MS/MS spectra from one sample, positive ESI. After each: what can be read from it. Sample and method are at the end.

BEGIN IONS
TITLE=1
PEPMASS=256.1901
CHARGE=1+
55.0547 29 C4H7+
59.0496 20 C3H7O+
67.0545 37 C5H7+
69.0701 53 C5H9+
71.0494 27 C4H7O+
81.0700 100 C6H9+
83.0856 46 C6H11+
85.0649 38 C5H9O+
93.0699 50 C7H9+
95.0855 98 C7H11+
97.0649 43 C6H9O+
97.1011 24 C7H13+
99.0804 24 C6H11O+
105.0700 23 C8H9+
107.0856 52 C8H11+
109.1013 57 C8H13+
111.0441 21 C6H7O2+
111.0805 27 C7H11O+
113.0598 23 C6H9O2+
119.0857 47 C9H11+
121.1013 68 C9H13+
123.0805 48
123.1169 34 C9H15+
135.1170 37 C10H15+
137.0963 30 C9H13O+
147.1170 31 C11H15+
159.1167 21 C12H15+ (loss of C2H11NO3)
161.1324 27 C12H17+ (loss of C2H9NO3)
163.0754 55
163.1480 42 C12H19+ (loss of C2H7NO3)
175.1483 51 C13H19+ (loss of CH7NO3)
179.1069 31 C11H15O2+ (loss of C3H11NO)
181.1590 22 C12H21O+ (loss of C2H5NO2)
203.1432 23 C14H19O+ (loss of 2 H2O + NH3)
221.1535 43 C14H21O2+ (loss of H2O + NH3)
239.1641 43 C14H23O3+ (loss of NH3)
END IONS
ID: Formula only (level 4): ion C14H26NO3+; adduct uncertain. Eluted at 3.5 min.

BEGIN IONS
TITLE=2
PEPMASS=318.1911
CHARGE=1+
55.0548 15 C4H7+
57.0341 19 C3H5O+
59.0497 17 C3H7O+
67.0546 18 C5H7+
69.0702 22 C5H9+
71.0495 25 C4H7O+
81.0700 27 C6H9+
83.0857 21 C6H11+
85.0649 26 C5H9O+
93.0701 17 C7H9+
95.0494 26 C6H7O+
95.0856 45 C7H11+
97.0649 100 C6H9O+
99.0441 76 C5H7O2+
99.0806 29 C6H11O+
101.0598 44 C5H9O2+
107.0856 25 C8H11+
109.0650 23 C7H9O+
109.1012 23 C8H13+
111.0806 37 C7H11O+
113.0598 99 C6H9O2+
115.0755 35 C6H11O2+
121.1014 26 C9H13+
123.0806 47
125.0601 17 C7H9O2+
125.0964 22 C8H13O+
127.0758 15 C7H11O2+
135.1173 16 C10H15+
137.0967 17 C9H13O+
141.0916 16 C8H13O2+
153.0914 14 C9H13O2+
155.1071 14 C9H15O2+
157.0858 34 C8H13O3+
165.0915 15 C10H13O2+
169.0864 13 C9H13O3+
283.1909 12
END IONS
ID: Ion formula C15H28NO6+; adduct and structure open. Confidence 0.96. Eluted at 3.7 min.

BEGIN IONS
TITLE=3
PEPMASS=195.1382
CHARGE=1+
57.0703 28 C4H9+
67.0545 22 C5H7+
69.0701 18 C5H9+
73.0287 22 C3H5O2+
81.0700 42 C6H9+
83.0857 22 C6H11+
85.0649 28 C5H9O+
89.0597 73
93.0699 33 C7H9+
95.0855 88 C7H11+
97.0648 24 C6H9O+ (loss of C6H10O)
99.0805 15 C6H11O+ (loss of C6H8O)
105.0701 14 C8H9+ (loss of C4H10O2)
107.0856 39 C8H11+ (loss of C4H8O2)
109.0650 14 C7H9O+ (loss of C5H10O)
109.1013 41 C8H13+ (loss of C4H6O2)
111.0806 26 C7H11O+ (loss of C5H8O)
113.9639 16
119.0857 36 C9H11+ (loss of C3H8O2)
121.1014 76 C9H13+ (loss of C3H6O2)
123.0805 43
125.9645 16
131.9512 17
133.1013 15 C10H13+ (loss of C2H6O2)
135.1170 36 C10H15+ (loss of C2H4O2)
137.0964 100 C9H13O+ (loss of C3H6O)
138.0667 21 C8H10O2+•
139.0757 15 C8H11O2+ (loss of C4H8)
149.1327 15 C11H17+ (loss of CH2O2)
149.9616 18
159.1169 20 C12H15+ (loss of 2 H2O)
161.1325 29
172.9775 20
177.1275 29 C12H17O+ (loss of H2O)
179.1433 27
195.1384 36 precursor
END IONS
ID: Ion formula C12H19O2+; adduct and structure open. Confidence 1.00. Eluted at 3.5 min.

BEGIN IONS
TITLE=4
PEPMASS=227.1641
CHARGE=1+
55.0547 4 C4H7+
57.0703 7 C4H9+
67.0545 5 C5H7+
69.0701 10 C5H9+
71.0494 7 C4H7O+
79.0543 3
81.0700 10 C6H9+
83.0856 8 C6H11+
85.0648 5 C5H9O+
90.9766 22
93.0699 6 C7H9+
95.0855 12 C7H11+
97.0649 4
97.1012 5 C7H13+
99.0804 4
107.0856 7 C8H11+
109.0649 4 C7H9O+
109.1013 11 C8H13+
111.0805 3
113.0598 3
119.0855 2
121.1013 7 C9H13+
123.0805 5
123.1170 6 C9H15+
125.0963 4
135.1170 4 C10H15+ (loss of C3H8O3)
147.1169 6 C11H15+ (loss of C2H8O3)
149.1326 4
151.1118 5 C10H15O+ (loss of C3H8O2)
153.0910 6 C9H13O2+ (loss of C4H10O)
165.1277 2
191.1795 2
209.1538 100 C13H21O2+ (loss of H2O)
210.1571 17
211.1332 3
227.1640 6 precursor
END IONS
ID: Ion formula C13H23O3+; adduct and structure open. Confidence 1.00. Eluted at 3.6 min.

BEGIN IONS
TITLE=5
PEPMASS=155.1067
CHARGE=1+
55.0547 14 C4H7+
57.0340 33 C3H5O+ (loss of C6H10O)
57.0703 26 C4H9+ (loss of C5H6O2)
67.0545 32 C5H7+ (loss of C4H8O2)
69.0701 19 C5H9+ (loss of C4H6O2)
70.0654 7
71.0494 31 C4H7O+ (loss of C5H8O)
71.0858 32 C5H11+ (loss of C4H4O2)
72.9374 27
81.0700 42 C6H9+ (loss of C3H6O2)
82.0652 7
83.0857 11 C6H11+ (loss of C3H4O2)
85.0285 8 C4H5O2+ (loss of C5H10)
85.0650 20 C5H9O+ (loss of C4H6O)
93.0698 14 C7H9+ (loss of C2H6O2)
95.0491 8 C6H7O+ (loss of C3H8O)
95.0855 100 C7H11+ (loss of C2H4O2)
97.0649 46 C6H9O+ (loss of C3H6O)
97.1012 12 C7H13+ (loss of C2H2O2)
98.0602 7
99.0440 19 C5H7O2+ (loss of C4H8)
99.0804 31 C6H11O+ (loss of C3H4O)
109.0649 11 C7H9O+ (loss of C2H6O)
109.1013 62 C8H13+ (loss of CH2O2)
110.0602 7
110.1046 7
111.0806 9 C7H11O+ (loss of C2H4O)
113.0598 8 C6H9O2+ (loss of C3H6)
113.9639 76
114.0915 35
127.0869 13
128.0708 8
131.9743 15
137.0965 21 C9H13O+ (loss of H2O)
137.1328 8
155.1066 30 precursor
END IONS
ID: Likely formula C9H14O2 ([M+H]+, ion C9H15O2+). Confidence 0.92. Eluted at 3.5 min.

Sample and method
Sample metadata: blank injection
MassIVE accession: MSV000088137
